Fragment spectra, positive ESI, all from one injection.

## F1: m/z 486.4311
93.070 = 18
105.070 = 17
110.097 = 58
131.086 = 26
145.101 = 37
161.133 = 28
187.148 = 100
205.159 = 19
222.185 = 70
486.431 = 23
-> Assigned ions: 222.185 C14H24NO+, 187.148 C14H19+, 110.097 C7H12N+. The ion is C32H56NO2+. Confidence 0.98. Eluted at 12.5 min.

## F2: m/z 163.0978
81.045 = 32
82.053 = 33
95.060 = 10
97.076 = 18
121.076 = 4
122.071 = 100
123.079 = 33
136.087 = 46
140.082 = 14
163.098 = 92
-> Main product ions: 136.087 C7H10N3+, 122.071 C6H8N3+. The ion is C8H11N4+. Confidence 1.00. Eluted at 12.9 min.

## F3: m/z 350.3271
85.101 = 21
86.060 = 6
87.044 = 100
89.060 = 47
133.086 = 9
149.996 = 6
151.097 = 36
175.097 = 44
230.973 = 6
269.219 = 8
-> Peaks explained: 151.097 C6H15O4+, 87.044 C4H7O2+. Likely formula C19H40O4 ([M+NH4]+, ion C19H44NO4+). Likely class: Organooxygen compounds. Confidence 0.93. Eluted at 12.3 min.
Structure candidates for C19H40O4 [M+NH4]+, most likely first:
  2-[2-(2-tridecoxyethoxy)ethoxy]ethanol, CCCCCCCCCCCCCOCCOCCOCCO, p=45%
  2-[2-[2-(11-methyldodecoxy)ethoxy]ethoxy]ethanol, CC(C)CCCCCCCCCCOCCOCCOCCO, p=4%
  not listed, p=51%

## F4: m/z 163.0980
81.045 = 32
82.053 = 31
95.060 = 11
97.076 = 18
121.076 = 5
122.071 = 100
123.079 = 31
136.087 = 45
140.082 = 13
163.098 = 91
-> Fragments: 136.087 C7H10N3+, 122.071 C6H8N3+, 97.076 C5H9N2+, 81.045 C4H5N2+. The ion is C8H11N4+. Confidence 1.00. Eluted at 12.3 min.

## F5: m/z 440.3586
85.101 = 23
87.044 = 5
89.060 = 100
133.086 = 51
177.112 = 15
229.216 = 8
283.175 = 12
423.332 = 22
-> Peaks explained: 423.332 C22H47O7+, 89.060 C4H9O2+, 85.101 C6H13+. Likely formula C22H46O7 ([M+NH4]+, ion C22H50NO7+). Likely class: Organooxygen compounds. Confidence 0.99. Eluted at 11.7 min.
Structure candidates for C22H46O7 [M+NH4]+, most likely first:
  CCCCCCCCCCOCCOCCOCCOCCOCCOCCO, p=45%
  CC(C)CCCCCCCOCCOCCOCCOCCOCCOCCO, p=6%
  not listed, p=49%

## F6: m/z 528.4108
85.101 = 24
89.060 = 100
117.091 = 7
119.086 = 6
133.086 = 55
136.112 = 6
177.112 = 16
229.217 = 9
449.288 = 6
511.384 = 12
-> Likely formula C26H54O9 ([M+NH4]+, ion C26H58NO9+). Likely class: Organooxygen compounds. Confidence 0.98. Eluted at 11.9 min.
Structure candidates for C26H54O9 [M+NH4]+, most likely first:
  CCCCCCCCCCOCCOCCOCCOCCOCCOCCOCCOCCO, p=46%
  CC(C)CCCCCCCOCCOCCOCCOCCOCCOCCOCCOCCO, p=5%
  not listed, p=49%

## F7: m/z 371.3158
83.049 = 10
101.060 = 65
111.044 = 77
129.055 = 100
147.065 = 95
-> Assigned ions: 147.065 C6H11O4+, 129.055 C6H9O3+, 111.044 C6H7O2+. Level 2: Di(2-ethylhexyl) adipate | C22H42O4 | [M+H]+ | CCCCC(CC)COC(=O)CCCCC(=O)OCC(CC)CCCC. Class: Lipids and lipid-like molecules > Fatty Acyls. Eluted at 12.0 min.

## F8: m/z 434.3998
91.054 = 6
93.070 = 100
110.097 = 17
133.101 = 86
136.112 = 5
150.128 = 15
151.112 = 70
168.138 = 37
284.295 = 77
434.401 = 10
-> Main product ions: 284.295 C18H38NO+, 151.112 C10H15O+, 93.070 C7H9+. Likely formula C28H51NO2 ([M+H]+, ion C28H52NO2+). Confidence 0.75. Eluted at 12.4 min.

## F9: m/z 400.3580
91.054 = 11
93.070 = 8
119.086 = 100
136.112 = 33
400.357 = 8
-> Peaks explained: 136.112 C9H14N+, 119.086 C9H11+, 93.070 C7H9+, 91.054 C7H7+. The ion is C27H46NO+. Confidence 1.00. Eluted at 12.3 min.

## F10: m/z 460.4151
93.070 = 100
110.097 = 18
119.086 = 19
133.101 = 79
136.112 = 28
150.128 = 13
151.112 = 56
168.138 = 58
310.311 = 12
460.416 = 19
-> Fragment formulas: 168.138 C10H18NO+, 93.070 C7H9+. The ion is C30H54NO2+. Confidence 0.97. Eluted at 12.4 min.

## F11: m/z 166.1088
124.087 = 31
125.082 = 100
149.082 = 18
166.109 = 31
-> Assigned ions: 149.082 C7H9N4+, 125.082 C5H9N4+, 124.087 C6H10N3+. The ion is C7H12N5+. Confidence 1.00. Eluted at 12.7 min.

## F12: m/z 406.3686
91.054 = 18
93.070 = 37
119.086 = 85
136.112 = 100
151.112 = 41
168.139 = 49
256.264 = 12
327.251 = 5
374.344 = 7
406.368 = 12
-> Assigned ions: 168.139 C10H18NO+, 151.112 C10H15O+, 136.112 C9H14N+, 119.086 C9H11+. The ion is C26H48NO2+. Confidence 0.98. Eluted at 12.2 min.

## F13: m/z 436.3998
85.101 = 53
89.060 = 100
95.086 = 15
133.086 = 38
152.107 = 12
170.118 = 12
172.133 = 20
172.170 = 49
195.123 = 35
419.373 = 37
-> The ion is C24H54NO5+. Likely class: Organooxygen compounds. Confidence 1.00. Eluted at 12.0 min.

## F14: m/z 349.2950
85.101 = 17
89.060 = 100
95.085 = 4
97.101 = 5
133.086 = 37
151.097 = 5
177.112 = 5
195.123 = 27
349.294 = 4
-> Fragments: 195.123 C8H19O5+, 151.097 C6H15O4+, 85.101 C6H13+. The ion is C19H41O5+. Likely class: Organooxygen compounds. Confidence 1.00. Eluted at 12.6 min.

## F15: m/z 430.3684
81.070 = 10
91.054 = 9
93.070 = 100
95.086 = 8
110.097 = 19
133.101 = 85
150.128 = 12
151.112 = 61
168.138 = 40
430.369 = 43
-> Fragments: 168.138 C10H18NO+, 151.112 C10H15O+, 93.070 C7H9+. The ion is C28H48NO2+. Confidence 1.00. Eluted at 11.5 min.

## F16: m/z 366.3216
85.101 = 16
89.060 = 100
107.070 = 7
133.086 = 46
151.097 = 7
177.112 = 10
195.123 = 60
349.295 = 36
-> Main product ions: 349.295 C19H41O5+, 195.123 C8H19O5+. Likely formula C19H40O5 ([M+NH4]+, ion C19H44NO5+). Likely class: Organooxygen compounds. Confidence 0.99. Eluted at 12.6 min.
Structure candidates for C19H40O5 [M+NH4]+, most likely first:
  2-[2-[2-(2-undecoxyethoxy)ethoxy]ethoxy]ethanol, CCCCCCCCCCCOCCOCCOCCOCCO, p=49%
  not listed, p=51%

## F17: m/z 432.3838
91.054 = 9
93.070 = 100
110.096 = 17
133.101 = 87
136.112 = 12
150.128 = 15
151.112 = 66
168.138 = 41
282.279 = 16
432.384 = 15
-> Fragments: 282.279 C18H36NO+, 168.138 C10H18NO+, 151.112 C10H15O+, 150.128 C10H16N+, 110.096 C7H12N+, 93.070 C7H9+. Likely formula C28H49NO2 ([M+H]+, ion C28H50NO2+). Confidence 0.77. Eluted at 11.8 min.

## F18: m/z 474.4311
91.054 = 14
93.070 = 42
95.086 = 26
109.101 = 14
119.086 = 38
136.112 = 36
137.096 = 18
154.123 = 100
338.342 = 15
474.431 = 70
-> Peaks explained: 154.123 C9H16NO+, 119.086 C9H11+, 93.070 C7H9+. Tentative composition C31H56NO2+. Confidence 0.82. Eluted at 12.5 min.

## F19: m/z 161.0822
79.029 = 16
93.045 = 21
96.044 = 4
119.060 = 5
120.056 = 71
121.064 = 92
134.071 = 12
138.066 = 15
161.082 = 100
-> Peaks explained: 120.056 C6H6N3+, 93.045 C5H5N2+. The ion is C8H9N4+. Confidence 1.00. Eluted at 11.6 min.

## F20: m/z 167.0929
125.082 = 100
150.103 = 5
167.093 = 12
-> Likely formula C7H10N4O ([M+H]+, ion C7H11N4O+). Likely class: Organonitrogen compounds. Confidence 0.95. Eluted at 12.2 min.
Structure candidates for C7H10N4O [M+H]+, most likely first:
  CC(=O)Nc1nc(C)nc(C)n1 (in silico), p=6%
  CC(=O)Nc1nnc(C)c(C)n1 (in silico), p=5%
  N-[6-(methylamino)pyrimidin-4-yl]acetamide, CNc1cc(NC(C)=O)ncn1, p=4%
  not listed, p=85%

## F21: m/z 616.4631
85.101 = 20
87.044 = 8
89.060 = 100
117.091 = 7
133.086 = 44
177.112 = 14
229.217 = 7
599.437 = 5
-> Fragment formulas: 229.217 C14H29O2+, 177.112 C8H17O4+, 117.091 C6H13O2+, 89.060 C4H9O2+, 87.044 C4H7O2+, 85.101 C6H13+. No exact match. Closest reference: Polidocanol, CCCCCCCCCCCCOCCOCCOCCOCCOCCOCCOCCOCCOCCO ([M+NH4]+ 600.4681), shifted by +15.9949 (+O). That gives C30H62O11 ([M+NH4]+). Probably an extra oxygen (hydroxylated or oxidized form); the site is not known. The formula is firmer than the structure. Eluted at 12.0 min.

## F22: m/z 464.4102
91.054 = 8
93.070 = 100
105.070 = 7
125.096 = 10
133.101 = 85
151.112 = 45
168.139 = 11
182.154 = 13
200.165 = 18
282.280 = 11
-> Main product ions: 151.112 C10H15O+, 93.070 C7H9+. Likely formula C29H53NO3 ([M+H]+, ion C29H54NO3+). Confidence 0.86. Eluted at 11.9 min.

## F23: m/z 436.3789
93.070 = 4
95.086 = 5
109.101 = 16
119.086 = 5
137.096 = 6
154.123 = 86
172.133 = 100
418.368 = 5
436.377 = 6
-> Assigned ions: 172.133 C9H18NO2+, 154.123 C9H16NO+, 109.101 C8H13+, 95.086 C7H11+, 93.070 C7H9+. Level 3: related to FA 18:1 amide of gamma-aminobutyric acid, with +C5H8 (+68.0626 Da). Likely C27H49NO3, observed as [M+H]+. The formula is firmer than the structure. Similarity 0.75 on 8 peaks. Eluted at 11.5 min.

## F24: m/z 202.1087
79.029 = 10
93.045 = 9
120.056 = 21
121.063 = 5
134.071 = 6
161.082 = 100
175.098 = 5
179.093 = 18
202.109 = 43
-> The ion is C10H12N5+. Confidence 0.99. Eluted at 12.4 min.

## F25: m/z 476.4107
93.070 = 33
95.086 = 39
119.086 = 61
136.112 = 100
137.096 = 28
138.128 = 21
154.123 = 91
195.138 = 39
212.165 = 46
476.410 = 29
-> Fragments: 154.123 C9H16NO+, 136.112 C9H14N+, 119.086 C9H11+. Tentative composition C30H54NO3+. Confidence 0.84. Eluted at 12.3 min.

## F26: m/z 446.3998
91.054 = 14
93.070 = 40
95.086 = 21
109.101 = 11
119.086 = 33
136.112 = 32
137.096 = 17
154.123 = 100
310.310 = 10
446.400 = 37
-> Fragments: 154.123 C9H16NO+, 119.086 C9H11+, 93.070 C7H9+. The ion is C29H52NO2+. Confidence 0.95. Eluted at 12.3 min.

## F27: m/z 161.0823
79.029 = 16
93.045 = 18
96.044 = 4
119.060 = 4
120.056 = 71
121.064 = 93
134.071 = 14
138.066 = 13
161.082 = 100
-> Main product ions: 134.071 C7H8N3+, 120.056 C6H6N3+, 119.060 C7H7N2+, 93.045 C5H5N2+, 79.029 C4H3N2+. The ion is C8H9N4+. Confidence 1.00. Eluted at 12.7 min.

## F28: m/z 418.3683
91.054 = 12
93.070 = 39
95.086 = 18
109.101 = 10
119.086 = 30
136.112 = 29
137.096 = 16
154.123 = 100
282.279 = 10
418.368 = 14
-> Peaks explained: 154.123 C9H16NO+, 93.070 C7H9+. Tentative composition C27H48NO2+. Confidence 0.60. Eluted at 11.8 min.

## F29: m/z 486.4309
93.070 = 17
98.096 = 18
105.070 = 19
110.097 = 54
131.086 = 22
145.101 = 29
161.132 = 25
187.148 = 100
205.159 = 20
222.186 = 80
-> Main product ions: 222.186 C14H24NO+, 187.148 C14H19+, 161.132 C12H17+, 145.101 C11H13+, 131.086 C10H11+, 110.097 C7H12N+. The ion is C32H56NO2+. Confidence 0.98. Eluted at 12.1 min.

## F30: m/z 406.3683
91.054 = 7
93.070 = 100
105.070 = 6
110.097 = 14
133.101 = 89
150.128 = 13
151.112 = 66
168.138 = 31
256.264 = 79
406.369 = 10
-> The ion is C26H48NO2+. Confidence 0.96. Eluted at 11.8 min.

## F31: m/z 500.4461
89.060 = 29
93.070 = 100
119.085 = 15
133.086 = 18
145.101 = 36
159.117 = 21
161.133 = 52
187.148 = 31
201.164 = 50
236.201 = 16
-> Peaks explained: 201.164 C15H21+, 161.133 C12H17+, 93.070 C7H9+. The ion is C33H58NO2+. Confidence 0.91. Eluted at 12.8 min.

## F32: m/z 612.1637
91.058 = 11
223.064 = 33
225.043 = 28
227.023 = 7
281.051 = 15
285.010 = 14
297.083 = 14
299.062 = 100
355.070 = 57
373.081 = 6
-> Not annotated. Eluted at 12.6 min.

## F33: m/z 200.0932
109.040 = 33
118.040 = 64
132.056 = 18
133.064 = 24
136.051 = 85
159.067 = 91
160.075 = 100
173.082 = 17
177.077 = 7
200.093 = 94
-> Assigned ions: 159.067 C8H7N4+, 132.056 C7H6N3+, 118.040 C6H4N3+. The ion is C10H10N5+. Confidence 0.93. Eluted at 12.4 min.

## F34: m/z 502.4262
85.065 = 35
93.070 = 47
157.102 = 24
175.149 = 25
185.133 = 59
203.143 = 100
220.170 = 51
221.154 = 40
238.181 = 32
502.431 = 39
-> Fragments: 203.143 C14H19O+, 185.133 C14H17+. Likely formula C32H55NO3 ([M+H]+, ion C32H56NO3+). Confidence 0.75. Eluted at 12.3 min.

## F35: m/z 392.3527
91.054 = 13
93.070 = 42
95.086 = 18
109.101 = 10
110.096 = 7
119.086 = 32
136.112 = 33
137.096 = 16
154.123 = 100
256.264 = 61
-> Main product ions: 256.264 C16H34NO+, 154.123 C9H16NO+, 136.112 C9H14N+, 93.070 C7H9+. The ion is C25H46NO2+. Confidence 0.98. Eluted at 11.7 min.

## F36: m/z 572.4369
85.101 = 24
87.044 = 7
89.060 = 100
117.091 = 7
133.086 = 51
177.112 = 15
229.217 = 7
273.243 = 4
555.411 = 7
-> Assigned ions: 229.217 C14H29O2+, 177.112 C8H17O4+, 117.091 C6H13O2+, 89.060 C4H9O2+, 87.044 C4H7O2+, 85.101 C6H13+. The ion is C28H62NO10+. Confidence 1.00. Eluted at 11.9 min.

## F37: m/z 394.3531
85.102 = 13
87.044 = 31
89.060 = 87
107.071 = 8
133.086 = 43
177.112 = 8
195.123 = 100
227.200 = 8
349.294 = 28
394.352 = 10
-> Assigned ions: 195.123 C8H19O5+, 87.044 C4H7O2+. Likely formula C21H44O5 ([M+NH4]+, ion C21H48NO5+). Likely class: Organooxygen compounds. Confidence 0.95. Eluted at 12.6 min.
Structure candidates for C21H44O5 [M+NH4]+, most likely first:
  2-[2-[2-(2-tridecoxyethoxy)ethoxy]ethoxy]ethanol, CCCCCCCCCCCCCOCCOCCOCCOCCO, p=13%
  2-[2-[2-(2-tridecan-7-yloxyethoxy)ethoxy]ethoxy]ethanol, CCCCCCC(CCCCCC)OCCOCCOCCOCCO, p=6%
  CCCCCCCCCCCC(C)OCCOCCOCCOCCO (in silico), p=4%
  not listed, p=77%

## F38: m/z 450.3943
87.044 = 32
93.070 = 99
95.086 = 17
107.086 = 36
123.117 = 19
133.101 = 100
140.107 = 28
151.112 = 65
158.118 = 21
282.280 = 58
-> The ion is C28H52NO3+. Confidence 0.99. Eluted at 11.5 min.

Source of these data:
Source given for the study: environmental samples
Acquired on: Q Exactive
Study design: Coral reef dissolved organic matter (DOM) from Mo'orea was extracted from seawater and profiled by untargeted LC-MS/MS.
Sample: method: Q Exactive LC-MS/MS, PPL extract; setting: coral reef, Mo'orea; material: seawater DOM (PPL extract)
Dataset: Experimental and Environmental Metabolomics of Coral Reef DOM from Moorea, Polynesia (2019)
